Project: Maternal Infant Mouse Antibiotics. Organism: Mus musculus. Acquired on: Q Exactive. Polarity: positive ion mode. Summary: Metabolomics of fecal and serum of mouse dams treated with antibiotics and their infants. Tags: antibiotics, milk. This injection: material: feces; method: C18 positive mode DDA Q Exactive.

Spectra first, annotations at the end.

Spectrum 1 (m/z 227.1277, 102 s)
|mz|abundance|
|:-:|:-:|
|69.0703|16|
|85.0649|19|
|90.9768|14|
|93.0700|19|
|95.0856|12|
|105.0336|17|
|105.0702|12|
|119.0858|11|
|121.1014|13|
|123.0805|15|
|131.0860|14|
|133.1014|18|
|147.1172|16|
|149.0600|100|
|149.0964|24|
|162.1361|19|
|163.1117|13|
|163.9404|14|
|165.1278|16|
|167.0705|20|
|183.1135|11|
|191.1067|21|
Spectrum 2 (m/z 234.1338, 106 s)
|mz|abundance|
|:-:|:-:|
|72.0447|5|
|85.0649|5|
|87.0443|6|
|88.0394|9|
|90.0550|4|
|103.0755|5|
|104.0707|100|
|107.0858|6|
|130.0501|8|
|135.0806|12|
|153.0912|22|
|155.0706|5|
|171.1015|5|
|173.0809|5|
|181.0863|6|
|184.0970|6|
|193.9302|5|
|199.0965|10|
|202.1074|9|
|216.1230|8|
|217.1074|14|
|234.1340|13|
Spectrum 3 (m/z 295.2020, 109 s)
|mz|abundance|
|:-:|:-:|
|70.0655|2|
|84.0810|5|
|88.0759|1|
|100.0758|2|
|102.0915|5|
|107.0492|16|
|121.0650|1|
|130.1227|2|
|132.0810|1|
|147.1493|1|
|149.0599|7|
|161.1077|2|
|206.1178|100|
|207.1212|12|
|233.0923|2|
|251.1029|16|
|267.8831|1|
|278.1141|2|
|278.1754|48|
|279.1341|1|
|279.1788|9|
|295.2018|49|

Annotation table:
1 (227.1277): Ion C12H19O4+, likely [M+H]+ of C12H18O4; structure open.
Peak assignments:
  191.1067 = C12H15O2+ loss of 2 H2O
  167.0705 = C9H11O3+ loss of C3H8O
  165.1278 = C11H17O+ loss of CH2O3
  163.1117 = C11H15O+ loss of CH2O2 + H2O
  149.0964 = C10H13O+ loss of C2H6O3
  149.0600 = C9H9O2+ loss of C3H10O2
  147.1172 = C11H15+ loss of CH4O4
  133.1014 = C10H13+ loss of C2H6O4
  131.0860 = C10H11+ loss of C2H8O4
  123.0805 = C8H11O+ loss of C4H8O3
  119.0858 = C9H11+ loss of C3H8O4
  105.0702 = C8H9+ loss of C4H10O4
  105.0336 = C7H5O+ loss of C5H14O3
  95.0856 = C7H11+ loss of C5H8O4
  93.0700 = C7H9+ loss of C5H10O4
  85.0649 = C5H9O+ loss of C7H10O3
  69.0703 = C5H9+ loss of C7H10O4
2 (234.1338): Ion C10H20NO5+, likely [M+H]+ of C10H19NO5; structure open. Class: Carboxylic acids and derivatives. (p = 0.99).
Peak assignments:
  234.1340 = C10H20NO5+ (precursor)
  217.1074 = C10H17O5+ loss of NH3
  216.1230 = C10H18NO4+ loss of H2O
  202.1074 = C9H16NO4+ loss of CH4O
  199.0965 = C10H15O4+ loss of H2O + NH3
  184.0970 = C9H14NO3+ loss of CH6O2
  181.0863 = C10H13O3+ loss of 2 H2O + NH3
  173.0809 = C8H13O4+ loss of C2H7NO
  171.1015 = C9H15O3+ loss of CH5NO2
  155.0706 = C8H11O3+ loss of C2H9NO2
  153.0912 = C9H13O2+ loss of CH7NO3
  135.0806 = C9H11O+ loss of CH9NO4
  130.0501 = C5H8NO3+ loss of C5H12O2
  107.0858 = C8H11+ loss of C2H9NO5
  104.0707 = C4H10NO2+ loss of C6H10O3
  103.0755 = C5H11O2+ loss of C5H9NO3
  90.0550 = C3H8NO2+ loss of C7H12O3
  88.0394 = C3H6NO2+ loss of C7H14O3
  87.0443 = C4H7O2+ loss of C6H13NO3
  85.0649 = C5H9O+ loss of C5H11NO4
  72.0447 = C3H6NO+ loss of C7H14O4
Structure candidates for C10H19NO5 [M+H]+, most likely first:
  Methyl pantothenate, COC(=O)CCNC(=O)C(O)C(C)(C)CO: 49%
  not listed: 51%
3 (295.2020): The ion is C16H27N2O3+.
Peak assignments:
  295.2018 = C16H27N2O3+ (precursor)
  278.1754 = C16H24NO3+ loss of NH3
  206.1178 = C12H16NO2+ loss of C4H11NO
  149.0599 = C9H9O2+ loss of C7H18N2O
  107.0492 = C7H7O+ loss of C9H20N2O2
  102.0915 = C5H12NO+ loss of C11H15NO2
  84.0810 = C5H10N+
